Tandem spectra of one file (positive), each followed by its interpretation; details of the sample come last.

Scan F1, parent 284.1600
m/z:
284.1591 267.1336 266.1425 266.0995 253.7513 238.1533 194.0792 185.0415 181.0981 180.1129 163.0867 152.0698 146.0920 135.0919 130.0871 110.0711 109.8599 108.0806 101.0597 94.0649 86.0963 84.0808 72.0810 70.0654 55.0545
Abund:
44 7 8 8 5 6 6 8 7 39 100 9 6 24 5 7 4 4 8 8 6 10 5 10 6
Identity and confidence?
The ion is C13H22N3O4+. (p = 0.97). Observed at 0.5 min.
Peak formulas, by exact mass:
- 284.1591 = precursor
- 267.1336 = C13H19N2O4+ loss of NH3
- 181.0981 = C9H13N2O2+
- 180.1129 = C9H14N3O+
- 163.0867 = C9H11N2O+
- 152.0698 = C8H10NO2+
- 146.0920 = C5H12N3O2+
- 135.0919 = C8H11N2+
- 130.0871 = C6H12NO2+
- 110.0711 = C5H8N3+
- 108.0806 = C7H10N+
- 101.0597 = C5H9O2+
- 94.0649 = C6H8N+
- 86.0963 = C5H12N+
- 84.0808 = C5H10N+
- 72.0810 = C4H10N+
- 70.0654 = C4H8N+
- 55.0545 = C4H7+

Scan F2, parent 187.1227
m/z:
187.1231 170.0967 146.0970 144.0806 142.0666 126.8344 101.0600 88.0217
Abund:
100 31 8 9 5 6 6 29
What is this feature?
C12H15N2+; most likely C12H14N2 as [M+H]+. No structure assigned. (p = 0.99). Observed at 1.5 min.
Peak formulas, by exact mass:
- 187.1231 = precursor
- 170.0967 = C12H12N+ loss of NH3
- 146.0970 = C10H12N+ loss of C2H3N
- 144.0806 = C10H10N+ loss of C2H5N
Candidates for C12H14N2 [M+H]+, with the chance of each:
- N-(1-Naphthyl)ethylenediamine, NCCNc1cccc2ccccc12 41%
- something else 59%

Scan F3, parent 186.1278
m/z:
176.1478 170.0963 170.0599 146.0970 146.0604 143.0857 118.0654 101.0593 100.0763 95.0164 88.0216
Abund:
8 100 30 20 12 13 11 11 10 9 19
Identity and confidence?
C13H16N+; most likely C13H15N as [M+H]+. No structure assigned. (p = 0.93). Observed at 1.5 min.
Peak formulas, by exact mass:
- 170.0963 = C12H12N+ loss of CH4
- 146.0970 = C10H12N+ loss of C3H4
- 143.0857 = C11H11+ loss of C2H5N
- 118.0654 = C8H8N+ loss of C5H8
Candidates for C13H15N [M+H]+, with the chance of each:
- 2,3,4,8-tetramethylquinoline, Cc1nc2c(C)cccc2c(C)c1C 11%
- 4a-methyl-1,2,3,4-tetrahydrocarbazole, CC12CCCCC1=Nc1ccccc12 6%
- something else 83%

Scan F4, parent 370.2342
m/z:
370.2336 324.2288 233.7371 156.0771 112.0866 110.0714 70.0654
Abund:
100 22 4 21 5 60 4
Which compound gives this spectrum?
Tentative composition C18H32N3O5+. Class: Carboxylic acids and derivatives. (p = 0.84). Observed at 2.6 min.
Peak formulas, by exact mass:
- 370.2336 = precursor
- 324.2288 = C17H30N3O3+ loss of CH2O2
- 156.0771 = C6H10N3O2+
- 112.0866 = C5H10N3+
- 110.0714 = C5H8N3+
- 70.0654 = C4H8N+

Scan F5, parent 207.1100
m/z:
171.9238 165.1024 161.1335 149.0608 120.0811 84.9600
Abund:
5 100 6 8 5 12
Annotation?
Unknown. Observed at 2.9 min.

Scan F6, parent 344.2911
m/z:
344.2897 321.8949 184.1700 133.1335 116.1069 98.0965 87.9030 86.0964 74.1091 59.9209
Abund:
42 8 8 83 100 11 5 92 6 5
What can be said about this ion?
C18H38N3O3+; most likely C18H37N3O3 as [M+H]+. No structure assigned. Class: Carboxylic acids and derivatives. (p = 0.92). Observed at 3.3 min.
Peak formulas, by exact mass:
- 344.2897 = precursor
- 184.1700 = C11H22NO+
- 133.1335 = C6H17N2O+
- 116.1069 = C6H14NO+
- 98.0965 = C6H12N+
- 86.0964 = C5H12N+

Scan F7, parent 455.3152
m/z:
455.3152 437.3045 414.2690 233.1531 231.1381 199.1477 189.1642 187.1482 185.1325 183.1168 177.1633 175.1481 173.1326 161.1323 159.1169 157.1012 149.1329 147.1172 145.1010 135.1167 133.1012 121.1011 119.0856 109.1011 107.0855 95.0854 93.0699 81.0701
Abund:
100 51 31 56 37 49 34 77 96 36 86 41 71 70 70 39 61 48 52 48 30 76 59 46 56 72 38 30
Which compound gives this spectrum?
Level 3: related to the [M+H]+ ion of Platanic acid, CC(=O)C1CCC2(C(=O)O)CCC3(C)C(CCC4C5(C)CCC(O)C(C)(C)C5CCC43C)C12, with -H4 (-4.0313 Da). Ion C29H43O4+, neutral C29H42O4. The link is tentative. Observed at 5.2 min.
Peak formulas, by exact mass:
- 455.3152 = precursor
- 437.3045 = C29H41O3+ loss of H2O
- 233.1531 = C15H21O2+
- 199.1477 = C15H19+
- 189.1642 = C14H21+
- 187.1482 = C14H19+
- 185.1325 = C14H17+
- 183.1168 = C14H15+
- 177.1633 = C13H21+
- 175.1481 = C13H19+
- 173.1326 = C13H17+
- 161.1323 = C12H17+
- 159.1169 = C12H15+
- 157.1012 = C12H13+
- 149.1329 = C11H17+
- 147.1172 = C11H15+
- 145.1010 = C11H13+
- 135.1167 = C10H15+
- 133.1012 = C10H13+
- 121.1011 = C9H13+
- 119.0856 = C9H11+
- 109.1011 = C8H13+
- 107.0855 = C8H11+
- 95.0854 = C7H11+
- 93.0699 = C7H9+
- 81.0701 = C6H9+

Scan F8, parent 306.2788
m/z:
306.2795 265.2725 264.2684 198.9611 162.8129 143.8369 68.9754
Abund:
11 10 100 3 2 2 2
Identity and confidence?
The ion is C20H36NO+. (p = 0.91). Observed at 6.8 min.
Peak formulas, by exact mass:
- 306.2795 = precursor
- 264.2684 = C18H34N+ loss of C2H2O

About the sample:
Source: Rattus
Acquired on: Q Exactive
Preparation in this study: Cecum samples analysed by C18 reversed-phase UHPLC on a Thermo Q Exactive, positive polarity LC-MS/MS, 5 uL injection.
Material: cecum
Method: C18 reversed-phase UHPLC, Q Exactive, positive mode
Data set: SEED - Rat Cecum
